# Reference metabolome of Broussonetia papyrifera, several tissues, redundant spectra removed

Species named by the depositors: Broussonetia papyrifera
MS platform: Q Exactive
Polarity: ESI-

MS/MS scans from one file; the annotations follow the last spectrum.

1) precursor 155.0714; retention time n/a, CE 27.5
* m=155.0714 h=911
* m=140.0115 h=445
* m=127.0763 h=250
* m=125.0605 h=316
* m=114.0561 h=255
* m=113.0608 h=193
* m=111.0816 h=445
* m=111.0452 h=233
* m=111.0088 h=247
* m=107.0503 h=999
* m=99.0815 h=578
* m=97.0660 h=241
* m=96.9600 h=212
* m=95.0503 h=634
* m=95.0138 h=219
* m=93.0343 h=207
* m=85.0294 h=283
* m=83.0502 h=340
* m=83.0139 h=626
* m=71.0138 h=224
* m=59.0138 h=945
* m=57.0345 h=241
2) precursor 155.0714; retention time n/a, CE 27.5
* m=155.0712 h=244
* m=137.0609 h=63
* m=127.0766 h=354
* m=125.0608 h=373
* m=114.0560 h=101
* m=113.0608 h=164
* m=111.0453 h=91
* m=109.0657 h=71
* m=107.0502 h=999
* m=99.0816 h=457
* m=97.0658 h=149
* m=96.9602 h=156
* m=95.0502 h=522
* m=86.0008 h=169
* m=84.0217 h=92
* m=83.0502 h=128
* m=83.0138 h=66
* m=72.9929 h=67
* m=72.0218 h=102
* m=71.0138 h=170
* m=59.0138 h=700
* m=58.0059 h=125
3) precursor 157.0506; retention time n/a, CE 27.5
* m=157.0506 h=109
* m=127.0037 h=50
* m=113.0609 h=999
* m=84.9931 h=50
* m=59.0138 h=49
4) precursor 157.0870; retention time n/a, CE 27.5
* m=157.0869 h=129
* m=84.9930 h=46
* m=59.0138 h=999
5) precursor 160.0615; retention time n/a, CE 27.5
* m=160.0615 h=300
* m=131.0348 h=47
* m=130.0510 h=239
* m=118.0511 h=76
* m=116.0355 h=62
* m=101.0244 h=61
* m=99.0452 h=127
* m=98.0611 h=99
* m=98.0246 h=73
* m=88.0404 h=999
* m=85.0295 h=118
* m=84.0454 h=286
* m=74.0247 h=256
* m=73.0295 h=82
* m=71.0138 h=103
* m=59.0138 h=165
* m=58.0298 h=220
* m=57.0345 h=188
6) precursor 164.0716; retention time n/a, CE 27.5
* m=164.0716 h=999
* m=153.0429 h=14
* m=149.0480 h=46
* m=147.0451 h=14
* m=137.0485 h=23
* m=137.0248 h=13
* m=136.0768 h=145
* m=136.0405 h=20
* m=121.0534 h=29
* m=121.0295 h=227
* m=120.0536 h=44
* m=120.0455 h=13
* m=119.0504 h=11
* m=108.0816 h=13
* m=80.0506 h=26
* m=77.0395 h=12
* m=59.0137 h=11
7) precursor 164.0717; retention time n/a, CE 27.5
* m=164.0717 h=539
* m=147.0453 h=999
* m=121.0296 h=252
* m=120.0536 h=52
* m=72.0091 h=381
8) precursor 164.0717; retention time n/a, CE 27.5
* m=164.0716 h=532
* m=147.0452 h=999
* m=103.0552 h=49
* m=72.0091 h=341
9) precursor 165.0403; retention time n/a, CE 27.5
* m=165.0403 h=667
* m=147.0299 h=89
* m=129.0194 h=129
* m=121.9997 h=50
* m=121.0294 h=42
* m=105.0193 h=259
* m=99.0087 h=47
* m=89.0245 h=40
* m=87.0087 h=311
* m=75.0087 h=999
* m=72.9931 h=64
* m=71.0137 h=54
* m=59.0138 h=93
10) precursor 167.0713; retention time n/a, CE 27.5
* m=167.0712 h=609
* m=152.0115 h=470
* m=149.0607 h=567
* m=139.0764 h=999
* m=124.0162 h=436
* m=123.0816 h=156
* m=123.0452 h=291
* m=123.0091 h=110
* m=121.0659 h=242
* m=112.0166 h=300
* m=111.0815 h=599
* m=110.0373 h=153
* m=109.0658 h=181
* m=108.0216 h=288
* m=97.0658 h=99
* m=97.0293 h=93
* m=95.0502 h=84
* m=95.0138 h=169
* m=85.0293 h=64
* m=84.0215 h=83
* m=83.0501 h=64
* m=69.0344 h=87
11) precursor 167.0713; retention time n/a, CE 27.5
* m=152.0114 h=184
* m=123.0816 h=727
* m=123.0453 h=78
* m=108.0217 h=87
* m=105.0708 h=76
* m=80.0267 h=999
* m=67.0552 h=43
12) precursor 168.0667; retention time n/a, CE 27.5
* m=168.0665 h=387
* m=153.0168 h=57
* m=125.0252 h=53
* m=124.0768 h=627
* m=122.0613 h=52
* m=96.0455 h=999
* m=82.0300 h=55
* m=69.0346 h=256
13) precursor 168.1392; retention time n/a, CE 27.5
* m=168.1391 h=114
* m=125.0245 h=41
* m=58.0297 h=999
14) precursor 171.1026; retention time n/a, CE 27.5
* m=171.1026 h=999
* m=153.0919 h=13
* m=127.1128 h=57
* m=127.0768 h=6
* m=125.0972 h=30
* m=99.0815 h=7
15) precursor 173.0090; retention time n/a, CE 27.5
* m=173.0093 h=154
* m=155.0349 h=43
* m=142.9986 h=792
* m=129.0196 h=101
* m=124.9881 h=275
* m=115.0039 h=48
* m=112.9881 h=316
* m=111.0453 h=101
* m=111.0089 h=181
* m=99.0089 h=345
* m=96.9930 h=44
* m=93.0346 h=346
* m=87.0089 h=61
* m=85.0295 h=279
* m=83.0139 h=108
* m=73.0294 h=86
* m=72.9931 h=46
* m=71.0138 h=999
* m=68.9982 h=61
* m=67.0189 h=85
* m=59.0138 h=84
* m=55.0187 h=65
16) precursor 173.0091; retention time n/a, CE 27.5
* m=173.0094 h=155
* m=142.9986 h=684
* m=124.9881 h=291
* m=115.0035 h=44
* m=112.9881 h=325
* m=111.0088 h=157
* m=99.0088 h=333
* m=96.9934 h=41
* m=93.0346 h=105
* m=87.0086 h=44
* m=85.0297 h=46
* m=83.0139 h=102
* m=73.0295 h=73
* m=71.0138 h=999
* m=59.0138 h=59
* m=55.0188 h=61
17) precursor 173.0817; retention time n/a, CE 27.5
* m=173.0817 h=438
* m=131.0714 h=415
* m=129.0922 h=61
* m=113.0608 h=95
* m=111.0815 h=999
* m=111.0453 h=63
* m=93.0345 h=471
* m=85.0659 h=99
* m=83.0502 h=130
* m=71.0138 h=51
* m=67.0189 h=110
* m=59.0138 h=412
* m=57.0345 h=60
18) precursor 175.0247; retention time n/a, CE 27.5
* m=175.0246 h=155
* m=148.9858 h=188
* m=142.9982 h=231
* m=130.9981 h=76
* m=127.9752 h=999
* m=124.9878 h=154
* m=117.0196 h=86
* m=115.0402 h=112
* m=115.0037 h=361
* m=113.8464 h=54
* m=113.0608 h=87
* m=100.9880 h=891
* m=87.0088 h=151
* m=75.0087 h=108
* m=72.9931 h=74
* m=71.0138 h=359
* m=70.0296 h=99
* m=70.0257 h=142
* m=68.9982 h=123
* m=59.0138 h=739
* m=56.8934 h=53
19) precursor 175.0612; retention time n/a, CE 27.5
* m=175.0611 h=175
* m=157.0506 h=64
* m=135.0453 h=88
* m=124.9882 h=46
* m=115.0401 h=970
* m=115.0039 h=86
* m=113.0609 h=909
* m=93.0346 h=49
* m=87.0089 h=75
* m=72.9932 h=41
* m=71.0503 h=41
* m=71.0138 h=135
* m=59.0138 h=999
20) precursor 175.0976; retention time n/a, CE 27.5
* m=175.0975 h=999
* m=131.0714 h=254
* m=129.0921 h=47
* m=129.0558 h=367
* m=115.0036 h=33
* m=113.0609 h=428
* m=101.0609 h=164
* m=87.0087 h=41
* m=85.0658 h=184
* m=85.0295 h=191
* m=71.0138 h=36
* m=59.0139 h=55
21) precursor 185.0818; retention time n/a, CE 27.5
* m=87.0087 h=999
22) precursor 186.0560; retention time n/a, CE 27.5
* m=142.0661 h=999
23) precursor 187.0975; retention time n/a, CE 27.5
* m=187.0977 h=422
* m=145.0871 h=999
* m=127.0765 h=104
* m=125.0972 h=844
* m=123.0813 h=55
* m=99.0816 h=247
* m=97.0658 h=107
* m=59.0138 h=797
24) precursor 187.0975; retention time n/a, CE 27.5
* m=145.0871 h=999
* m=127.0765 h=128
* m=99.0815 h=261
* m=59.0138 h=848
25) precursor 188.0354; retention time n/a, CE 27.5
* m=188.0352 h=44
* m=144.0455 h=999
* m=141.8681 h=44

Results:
1 (155.0714): Composition C8H11O3-; not identified further.
2 (155.0714): Composition C8H11O3-; not identified further.
3 (157.0506): C7H9O4-; most likely C7H10O4 as [M-H]-. No structure assigned.
Candidates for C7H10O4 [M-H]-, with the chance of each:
  2-ethylpent-2-enedioic acid, CCC(=CCC(=O)O)C(=O)O (0.08)
  hept-2-enedioic acid, O=C(O)C=CCCCC(=O)O (0.06)
  something else (0.86)
4 (157.0870): C8H13O3-; most likely C8H14O3 as [M-H]-. No structure assigned.
5 (160.0615): C6H10NO4-; most likely C6H11NO4 as [M-H]-. No structure assigned. Likely class: Carboxylic acids and derivatives.
6 (164.0716): C9H10NO2-; most likely C9H11NO2 as [M-H]-. No structure assigned.
7 (164.0717): Level 2: Phenylalanine | C9H11NO2 | [M-H]- | NC(Cc1ccccc1)C(=O)O. (Carboxylic acids and derivatives)
8 (164.0717): Phenylalanine, NC(Cc1ccccc1)C(=O)O; C9H11NO2, [M-H]-. No standard was run. Likely class: Carboxylic acids and derivatives.
Candidates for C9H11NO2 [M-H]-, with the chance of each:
  Phenylalanine, NC(Cc1ccccc1)C(=O)O (0.97)
  something else (0.03)
9 (165.0403): Composition C5H9O6-; not identified further. Likely class: Organooxygen compounds.
10 (167.0713): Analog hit: Terrein | CC=CC1=CC(=O)C(O)C1O | [M-H]- | delta +14.0157 | +CH2. So [M-H]- of C9H12O3. Most simply one more CH2 (methylated form or homolog), position undetermined. Treat the relationship as a lead only.
11 (167.0713): Formula only (level 4): ion C9H11O3-; adduct uncertain.
12 (168.0667): Composition C8H10NO3-; not identified further.
13 (168.1392): C10H18NO-; most likely C10H19NO as [M-H]-. No structure assigned.
14 (171.1026): Composition C9H15O3-; not identified further.
15 (173.0090): C6H6O6, [M-H]-: Dehydroascorbic acid or an isomer (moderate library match). C1(=O)C(=O)OC(C(O)CO)C1=O. Belongs to Lactones.
16 (173.0091): Putatively Dehydroascorbic acid (C6H6O6, [M-H]-): O=C1OC(C(O)CO)C(=O)C1=O. Belongs to Lactones.
17 (173.0817): C8H13O4-; most likely C8H14O4 as [M-H]-. No structure assigned.
18 (175.0247): Composition C6H7O6-; not identified further.
19 (175.0612): Composition C7H11O5-; not identified further.
20 (175.0976): Composition C8H15O4-; not identified further.
21 (185.0818): C9H13O4-; most likely C9H14O4 as [M-H]-. No structure assigned.
22 (186.0560): C11H8NO2-; most likely C11H9NO2 as [M-H]-. No structure assigned. Likely class: Indoles and derivatives.
Candidates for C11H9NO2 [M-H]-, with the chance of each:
  Indoleacrylic acid, O=C(O)C=Cc1c[nH]c2ccccc12 (0.41)
  1-methyl-1,4-dihydrofuro[3,4-b]indol-3-one, CC1OC(=O)c2[nH]c3ccccc3c21 (0.04)
  something else (0.55)
23 (187.0975): Composition C9H15O4-; not identified further.
24 (187.0975): Composition C9H15O4-; not identified further.
25 (188.0354): C10H6NO3-; most likely C10H7NO3 as [M-H]-. No structure assigned.
Candidates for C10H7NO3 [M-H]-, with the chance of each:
  Kynurenic acid, O=C(O)c1cc(=O)c2ccccc2[nH]1 (0.36)
  4-oxo-1H-quinoline-3-carboxylic acid, O=C(O)c1cnc2ccccc2c1O (0.04)
  something else (0.60)
